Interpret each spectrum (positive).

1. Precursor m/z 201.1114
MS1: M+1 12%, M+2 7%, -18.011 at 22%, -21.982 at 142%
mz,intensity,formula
69.070,40,C5H9+
79.054,24,C6H7+
81.070,42,C6H9+
95.086,79,C7H11+
123.080,100,C8H11O+
141.090,24,C8H13O2+
151.075,25,C9H11O2+
169.085,32,C9H13O3+
187.096,28,C9H15O4+
Annotation?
C10H17O4+; most likely C10H16O4 as [M+H]+. No structure assigned. Estimated probability 0.92. Retention time: 2.6 min. Energy setting: 20.

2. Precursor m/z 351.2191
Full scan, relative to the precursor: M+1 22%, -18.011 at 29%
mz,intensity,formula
71.086,62,C5H11+
81.033,24,C5H5O+
81.070,39,C6H9+
87.045,36,C4H7O2+
99.081,100,C6H11O+
107.049,69,C7H7O+
109.065,84,C7H9O+
115.039,31,C5H7O3+
121.064,80,C8H9O+
151.111,71,C10H15O+
167.070,34,C9H11O3+
203.142,24,C14H19O+
333.208,39,C20H29O4+
351.218,71,precursor
What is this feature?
Ion formula C20H31O5+; adduct and structure open. Estimated probability 1.00. Retention time: 3.1 min. Energy setting: 20.
Possible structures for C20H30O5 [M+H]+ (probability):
- 15-dehydro-prostaglandin I2, CCCCCC(=O)C=CC1C(O)CC2OC(=CCCCC(=O)O)CC21, p=0.26
- CCCCCC(=O)CCC1=C(CC2OC2CCCC(=O)O)C(=O)CC1 (in silico), p=0.03
- something else, p=0.71

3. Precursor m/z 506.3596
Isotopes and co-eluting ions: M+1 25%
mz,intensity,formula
86.097,10,C5H12N+
104.108,100,C5H14NO+
105.111,3,
125.000,3,
184.072,60,C5H15NO4P+
492.346,4,C25H51NO6P+
506.361,33,precursor
Best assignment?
[M+H]+ of LPC O-18:2, C26H52NO6P. Estimated probability 0.92. Retention time: 4.5 min. Energy setting: 20.

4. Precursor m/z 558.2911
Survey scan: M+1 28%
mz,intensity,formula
165.090,9,C10H13O2+
203.106,3,
311.201,3,
329.212,16,C21H29O3+
330.216,4,
347.222,100,C21H31O4+
348.226,25,
349.229,4,
558.292,8,precursor
Best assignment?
C27H44NO11+; most likely C27H40O11 as [M+NH4]+. No structure assigned. Estimated probability 0.96. Retention time: 5.2 min. Energy setting: 20.

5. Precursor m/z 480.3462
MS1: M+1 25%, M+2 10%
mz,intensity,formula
86.097,8,C5H12N+
104.108,34,C5H14NO+
105.111,3,
124.999,2,C2H6O4P+
166.062,1,C5H13NO3P+
181.025,5,C5H10O5P+
184.072,17,C5H15NO4P+
240.100,5,
478.332,1,
480.346,100,precursor
What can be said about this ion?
C24H51NO6P+; most likely C24H50NO6P as [M+H]+. No structure assigned. Class: Glycerophospholipids. Estimated probability 0.93. Retention time: 4.5 min. Energy setting: 20.

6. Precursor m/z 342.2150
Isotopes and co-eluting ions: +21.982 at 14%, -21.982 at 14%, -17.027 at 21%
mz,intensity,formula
69.070,11,C5H9+
79.055,12,C6H7+
89.060,100,C4H9O2+
91.054,10,C7H7+
95.086,14,C7H11+
103.039,76,C4H7O3+
103.075,13,C5H11O2+
107.049,10,C7H7O+
117.055,23,C5H9O3+
121.101,11,C9H13+
133.086,51,C6H13O3+
177.113,22,C8H17O4+
325.187,33,C14H29O8+
327.203,80,
Which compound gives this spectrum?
C14H32NO8+; most likely C14H28O8 as [M+NH4]+. No structure assigned. Estimated probability 0.91. Retention time: 2.8 min. Energy setting: 20.
Possible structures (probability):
- OCCOCCOC=COCCOCCOCCOCCO as [M+NH4]+ (in silico), p=0.12
- CCOC(=O)COCCOCCOCCOCCOCCO as [M+NH4]+, p=0.07
- NOCCOCCOCCOCCOCCOCCOCCO as [M+H]+, p=0.04
- something else, p=0.77

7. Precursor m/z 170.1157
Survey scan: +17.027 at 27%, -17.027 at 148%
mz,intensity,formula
67.054,46,C5H7+
79.055,83,C6H7+
86.060,82,C4H8NO+
89.060,76,
93.071,75,C7H9+
95.050,55,C6H7O+
97.066,42,C6H9O+
100.076,36,C5H10NO+
107.087,100,C8H11+
111.081,41,C7H11O+
125.096,41,C8H13O+
135.080,55,C9H11O+
153.090,60,C9H13O2+
Best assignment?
Ion formula C9H16NO2+; adduct and structure open. Estimated probability 0.90. Retention time: 3.6 min. Energy setting: 20.

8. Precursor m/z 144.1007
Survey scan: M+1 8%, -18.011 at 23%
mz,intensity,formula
69.034,39,C4H5O+
98.096,14,C6H12N+
126.091,100,C7H12NO+
144.101,20,precursor
Which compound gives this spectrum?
Ion formula C7H14NO2+; adduct and structure open. Estimated probability 0.99. Retention time: 3.1 min. Energy setting: 20.

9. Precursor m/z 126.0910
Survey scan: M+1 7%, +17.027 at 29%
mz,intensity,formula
70.065,30,C4H8N+
97.077,15,
98.061,92,C5H8NO+
126.091,100,precursor
Best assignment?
Ion formula C7H12NO+; adduct and structure open. May be an in-source fragment. Estimated probability 1.00. Retention time: 3.3 min. Energy setting: 20.

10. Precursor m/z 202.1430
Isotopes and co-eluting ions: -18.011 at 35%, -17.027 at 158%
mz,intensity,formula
79.055,49,C6H7+
81.071,41,C6H9+
86.097,100,C5H12N+
95.086,53,C7H11+
105.070,32,C8H9+
107.085,33,C8H11+
123.080,92,C8H11O+
125.096,40,C8H13O+
128.106,35,C7H14NO+
145.133,62,
151.074,53,
156.138,42,C9H18NO+
169.086,37,
184.132,76,C10H18NO2+
What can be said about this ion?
Ion formula C10H20NO3+; adduct and structure open. Estimated probability 0.96. Retention time: 2.9 min. Energy setting: 20.

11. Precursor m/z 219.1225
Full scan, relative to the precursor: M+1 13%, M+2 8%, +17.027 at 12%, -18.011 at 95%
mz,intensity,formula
69.071,100,C5H9+
87.044,55,C4H7O2+
95.085,26,C7H11+
97.066,39,C6H9O+
115.039,53,C5H7O3+
125.060,32,C7H9O2+
137.097,38,C9H13O+
143.071,33,C7H11O3+
201.112,29,C10H17O4+
Identity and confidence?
C10H19O5+; most likely C10H18O5 as [M+H]+. No structure assigned. Estimated probability 0.93. Retention time: 2.7 min. Energy setting: 20.
Possible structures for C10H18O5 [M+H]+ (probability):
- neopentyl glycol glutarate, CC(C)(CO)COC(=O)CCCC(=O)O, p=0.19
- 5-(5-hydroxypentoxy)-5-oxopentanoic acid, O=C(O)CCCC(=O)OCCCCCO, p=0.06
- something else, p=0.75

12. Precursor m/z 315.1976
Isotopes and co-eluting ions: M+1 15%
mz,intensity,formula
71.086,23,C5H11+
87.045,16,C4H7O2+
91.055,24,C7H7+
93.069,16,C7H9+
95.086,15,C7H11+
99.081,27,C6H11O+
107.050,18,C7H7O+
129.069,31,C10H9+
151.110,18,C10H15O+
185.094,14,C13H13O+
199.110,20,C14H15O+
201.053,23,C12H9O3+
269.126,22,
315.196,100,precursor
Best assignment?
Ion formula C20H27O3+; adduct and structure open. May be an in-source fragment. Estimated probability 0.91. Retention time: 3.0 min. Energy setting: 20.

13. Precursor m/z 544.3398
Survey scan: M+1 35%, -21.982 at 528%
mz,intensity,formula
86.097,4,
104.107,69,C5H14NO+
105.111,4,
184.072,93,C5H15NO4P+
185.076,4,
526.330,4,C28H49NO6P+
528.348,3,
542.328,6,
544.341,100,precursor
Which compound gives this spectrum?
[M+H]+ of LPC 20:4, C28H50NO7P. Estimated probability 0.91. Retention time: 4.4 min. Energy setting: 20.

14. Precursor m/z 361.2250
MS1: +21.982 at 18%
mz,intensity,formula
69.070,21,C5H9+
95.086,58,C7H11+
119.085,36,C9H11+
123.080,39,C8H11O+
137.095,78,C9H13O+
155.106,100,C9H15O2+
173.116,63,C9H17O3+
189.112,22,C9H17O4+
215.128,63,C11H19O4+
229.144,29,C12H21O4+
Best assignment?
C18H33O7+; most likely C18H32O7 as [M+H]+. No structure assigned. Estimated probability 0.92. Retention time: 2.8 min. Energy setting: 20.

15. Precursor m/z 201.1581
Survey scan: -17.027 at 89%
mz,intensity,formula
69.071,13,C5H9+
72.045,12,C3H6NO+
81.071,11,C6H9+
86.097,71,C5H12N+
107.085,15,C8H11+
123.080,14,C8H11O+
125.096,12,C8H13O+
128.106,33,C7H14NO+
142.122,13,C8H16NO+
145.133,49,C7H17N2O+
156.138,26,C9H18NO+
159.148,18,C8H19N2O+
184.133,100,C10H18NO2+
185.136,13,
Which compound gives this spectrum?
C10H21N2O2+; most likely C10H20N2O2 as [M+H]+. No structure assigned. Estimated probability 0.96. Retention time: 3.0 min. Energy setting: 20.
Possible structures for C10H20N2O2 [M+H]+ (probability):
- CCC(=O)NCCCCCNC(C)=O (in silico), p=0.14
- something else, p=0.86

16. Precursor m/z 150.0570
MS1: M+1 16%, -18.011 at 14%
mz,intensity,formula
86.060,100,C4H8NO+
87.064,7,
90.037,5,C3H8NS+
108.046,5,C3H10NOS+
136.039,5,
Best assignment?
C5H12NO2S+; most likely C5H11NO2S as [M+H]+. No structure assigned. Estimated probability 0.99. Retention time: 4.5 min. Energy setting: 20.

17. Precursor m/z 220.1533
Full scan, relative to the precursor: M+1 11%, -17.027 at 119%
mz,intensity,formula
69.070,65,C5H9+
81.070,47,C6H9+
93.070,56,C7H9+
121.102,78,C9H13+
139.111,99,C9H15O+
185.115,100,C10H17O3+
203.128,93,C10H19O4+
Annotation?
C10H22NO4+; most likely C10H18O4 as [M+NH4]+. No structure assigned. Estimated probability 0.97. Retention time: 3.9 min. Energy setting: 20.
Possible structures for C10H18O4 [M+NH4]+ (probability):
- Sebacic acid, O=C(O)CCCCCCCCC(=O)O, p=0.10
- something else, p=0.90

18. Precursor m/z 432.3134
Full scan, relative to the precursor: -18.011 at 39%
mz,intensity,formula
119.086,100,C9H11+
135.080,48,C9H11O+
181.071,84,
229.143,59,C12H21O4+
263.237,30,C18H31O+
337.276,50,
399.236,39,
414.301,82,C26H40NO3+
415.309,42,
416.315,40,
Annotation?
Ion formula C26H42NO4+; adduct and structure open. Estimated probability 0.95. Retention time: 4.1 min. Energy setting: 20.
Possible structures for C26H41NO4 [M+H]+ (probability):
- CC(CCC(=O)NCC(=O)O)C1CCC2C3CC=C4CC(O)CCC4(C)C3CCC12C, p=0.14
- something else, p=0.86

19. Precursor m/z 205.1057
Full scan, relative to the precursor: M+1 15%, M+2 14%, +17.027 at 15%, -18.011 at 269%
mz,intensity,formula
79.055,21,C6H7+
81.070,21,C6H9+
83.050,21,C5H7O+
95.086,46,C7H11+
101.061,25,C5H9O2+
105.070,14,C8H9+
110.061,49,
123.080,100,C8H11O+
129.055,12,C6H9O3+
141.092,13,C8H13O2+
151.074,36,C9H11O2+
169.085,27,C9H13O3+
187.095,31,C9H15O4+
190.015,17,
Annotation?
C9H17O5+; most likely C9H16O5 as [M+H]+. No structure assigned. Estimated probability 0.96. Retention time: 2.8 min. Energy setting: 20.

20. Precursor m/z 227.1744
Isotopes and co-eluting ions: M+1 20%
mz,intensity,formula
69.070,19,C5H9+
79.055,12,C6H7+
81.070,10,C6H9+
83.086,11,C6H11+
96.081,56,C6H10N+
100.113,28,C6H14N+
113.108,14,C6H13N2+
114.092,73,C6H12NO+
209.165,20,C12H21N2O+
227.175,100,precursor
What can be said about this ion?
Ion formula C12H23N2O2+; adduct and structure open. May be an in-source fragment. Estimated probability 0.99. Retention time: 4.2 min. Energy setting: 20.

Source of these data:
Species: Homo sapiens
Acquired on: Bruker Impact II QqTOF
Study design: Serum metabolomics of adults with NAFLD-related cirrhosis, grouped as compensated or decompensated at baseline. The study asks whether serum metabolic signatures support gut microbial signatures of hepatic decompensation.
Sample: material: serum; method: HILIC; SeQuant ZIC-pHILIC Column; Bruker Impact II QqTOF; clinical group: compensated NAFLD-related cirrhosis; chromatography: HILIC; SeQuant ZIC-pHILIC Column
Dataset: Cirrhosis-related metabolomics study
Accession: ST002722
